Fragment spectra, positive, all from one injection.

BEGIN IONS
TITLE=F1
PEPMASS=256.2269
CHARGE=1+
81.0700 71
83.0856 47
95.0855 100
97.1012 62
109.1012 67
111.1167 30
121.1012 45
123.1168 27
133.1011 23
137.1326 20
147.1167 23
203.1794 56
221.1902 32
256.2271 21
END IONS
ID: Ion formula C15H30NO2+; adduct and structure open. Eluted at 652 s.
Peak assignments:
  256.2271 = C15H30NO2+ (precursor)
  221.1902 = C15H25O+
  203.1794 = C15H23+
  137.1326 = C10H17+
  133.1011 = C10H13+
  123.1168 = C9H15+
  121.1012 = C9H13+
  111.1167 = C8H15+
  109.1012 = C8H13+
  97.1012 = C7H13+
  95.0855 = C7H11+
  83.0856 = C6H11+
  81.0700 = C6H9+

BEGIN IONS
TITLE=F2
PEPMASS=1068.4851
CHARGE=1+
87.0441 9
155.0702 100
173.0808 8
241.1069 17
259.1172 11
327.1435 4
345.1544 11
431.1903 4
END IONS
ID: C48H78NO25+; most likely C48H74O25 as [M+NH4]+. No structure assigned. Likely class: Carboxylic acids and derivatives. Eluted at 653 s.
Peak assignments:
  345.1544 = C16H25O8+
  327.1435 = C16H23O7+
  259.1172 = C12H19O6+
  241.1069 = C12H17O5+
  173.0808 = C8H13O4+
  155.0702 = C8H11O3+
  87.0441 = C4H7O2+
Ranked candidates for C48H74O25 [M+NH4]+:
  CC(O)CC(=O)OC(C)CC(=O)OC(C)CC(=O)OC(C)CC(=O)OC(C)CC(=O)OC(C)CC(=O)OC(C)CC(=O)OC(C)CC(=O)OC(C)CC(=O)OC(C)CC(=O)OC(C)CC(=O)OC(C)CC(=O)O (in silico) (21%)
  not listed (79%)

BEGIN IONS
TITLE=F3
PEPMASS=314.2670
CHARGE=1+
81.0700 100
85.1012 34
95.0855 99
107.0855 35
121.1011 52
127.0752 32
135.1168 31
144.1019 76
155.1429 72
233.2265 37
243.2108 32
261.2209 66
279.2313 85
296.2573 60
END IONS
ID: Ion formula C18H36NO3+; adduct and structure open. Eluted at 649 s.
Peak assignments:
  296.2573 = C18H34NO2+
  279.2313 = C18H31O2+
  261.2209 = C18H29O+
  243.2108 = C18H27+
  233.2265 = C17H29+
  155.1429 = C10H19O+
  135.1168 = C10H15+
  127.0752 = C7H11O2+
  121.1011 = C9H13+
  107.0855 = C8H11+
  95.0855 = C7H11+
  85.1012 = C6H13+
  81.0700 = C6H9+

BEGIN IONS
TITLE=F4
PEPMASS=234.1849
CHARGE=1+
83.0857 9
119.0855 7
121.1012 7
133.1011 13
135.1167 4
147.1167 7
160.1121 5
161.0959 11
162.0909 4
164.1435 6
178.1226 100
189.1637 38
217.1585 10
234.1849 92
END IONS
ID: C15H24NO+; most likely C15H23NO as [M+H]+. No structure assigned. Eluted at 650 s.
Peak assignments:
  234.1849 = C15H24NO+ (precursor)
  217.1585 = C15H21O+
  189.1637 = C14H21+
  178.1226 = C11H16NO+
  164.1435 = C11H18N+
  161.0959 = C11H13O+
  160.1121 = C11H14N+
  147.1167 = C11H15+
  135.1167 = C10H15+
  133.1011 = C10H13+
  121.1012 = C9H13+
  119.0855 = C9H11+
  83.0857 = C6H11+

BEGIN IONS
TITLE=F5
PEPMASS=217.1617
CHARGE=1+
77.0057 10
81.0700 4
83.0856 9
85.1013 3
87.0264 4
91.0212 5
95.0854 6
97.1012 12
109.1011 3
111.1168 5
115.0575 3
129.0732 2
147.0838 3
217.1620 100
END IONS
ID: C12H25OS+; most likely C12H24OS as [M+H]+. No structure assigned. Eluted at 649 s.
Peak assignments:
  217.1620 = C12H25OS+ (precursor)
  147.0838 = C7H15OS+
  129.0732 = C7H13S+
  115.0575 = C6H11S+
  111.1168 = C8H15+
  109.1011 = C8H13+
  97.1012 = C7H13+
  95.0854 = C7H11+
  91.0212 = C3H7OS+
  87.0264 = C4H7S+
  85.1013 = C6H13+
  83.0856 = C6H11+
  81.0700 = C6H9+
  77.0057 = C2H5OS+

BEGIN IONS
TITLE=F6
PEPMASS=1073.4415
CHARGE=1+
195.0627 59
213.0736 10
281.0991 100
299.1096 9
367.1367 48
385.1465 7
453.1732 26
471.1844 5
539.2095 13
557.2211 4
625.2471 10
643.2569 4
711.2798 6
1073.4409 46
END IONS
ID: C48H74NaO25+; most likely C48H74O25 as [M+Na]+. No structure assigned. Eluted at 653 s.
Peak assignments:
  1073.4409 = C48H74NaO25+ (precursor)
  711.2798 = C32H48NaO16+
  385.1465 = C16H26NaO9+
  299.1096 = C12H20NaO7+
  281.0991 = C12H18NaO6+
  213.0736 = C8H14NaO5+
  195.0627 = C8H12NaO4+
Ranked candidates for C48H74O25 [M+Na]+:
  CC(O)CC(=O)OC(C)CC(=O)OC(C)CC(=O)OC(C)CC(=O)OC(C)CC(=O)OC(C)CC(=O)OC(C)CC(=O)OC(C)CC(=O)OC(C)CC(=O)OC(C)CC(=O)OC(C)CC(=O)OC(C)CC(=O)O (in silico) (22%)
  not listed (78%)

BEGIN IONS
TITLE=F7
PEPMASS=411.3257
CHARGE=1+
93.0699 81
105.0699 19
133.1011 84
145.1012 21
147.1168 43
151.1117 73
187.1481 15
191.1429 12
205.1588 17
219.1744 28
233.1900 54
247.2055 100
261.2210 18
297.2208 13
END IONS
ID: C28H43O2+; most likely C28H42O2 as [M+H]+. No structure assigned. Eluted at 652 s.
Peak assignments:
  297.2208 = C21H29O+
  261.2210 = C18H29O+
  247.2055 = C17H27O+
  233.1900 = C16H25O+
  219.1744 = C15H23O+
  205.1588 = C14H21O+
  191.1429 = C13H19O+
  187.1481 = C14H19+
  151.1117 = C10H15O+
  147.1168 = C11H15+
  145.1012 = C11H13+
  133.1011 = C10H13+
  105.0699 = C8H9+
  93.0699 = C7H9+

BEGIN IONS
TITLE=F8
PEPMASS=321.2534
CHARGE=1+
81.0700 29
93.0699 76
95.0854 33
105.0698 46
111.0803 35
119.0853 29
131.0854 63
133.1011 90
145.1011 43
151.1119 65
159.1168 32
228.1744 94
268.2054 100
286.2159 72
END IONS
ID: Ion formula C19H33N2O2+; adduct and structure open. Eluted at 654 s.
Peak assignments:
  286.2159 = C19H28NO+
  268.2054 = C19H26N+
  228.1744 = C16H22N+
  159.1168 = C12H15+
  151.1119 = C10H15O+
  145.1011 = C11H13+
  133.1011 = C10H13+
  131.0854 = C10H11+
  119.0853 = C9H11+
  111.0803 = C7H11O+
  105.0698 = C8H9+
  95.0854 = C7H11+
  93.0699 = C7H9+
  81.0700 = C6H9+
